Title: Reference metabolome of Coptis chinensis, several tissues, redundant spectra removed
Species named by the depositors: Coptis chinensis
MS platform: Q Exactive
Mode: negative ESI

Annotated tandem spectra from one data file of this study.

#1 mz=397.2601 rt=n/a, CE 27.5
above 60% of base peak: 59.014 [C2H3O2-]
-> C22H37O6-; most likely C22H38O6 as [M-H]-. No structure assigned. (p = 0.90)

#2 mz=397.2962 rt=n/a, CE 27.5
above 60% of base peak: 281.249 [C18H33O2-]
-> C23H41O5-; most likely C23H42O5 as [M-H]-. No structure assigned. (p = 0.90)

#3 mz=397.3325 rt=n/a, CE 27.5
above 60% of base peak: 397.333 [C24H45O4- (precursor)] | 5-25%: 71.014 [C3H3O2-] 209.191 [C14H25O-] 225.186 [C14H25O2-] 281.249 [C18H33O2-] 333.317 [C23H41O- (loss of CH2O2 + H2O)] | below 5%: 115.004 [C4H3O4-] 141.128 [C9H17O-] 349.314 351.325
-> The ion is C24H45O4-. (p = 0.98)
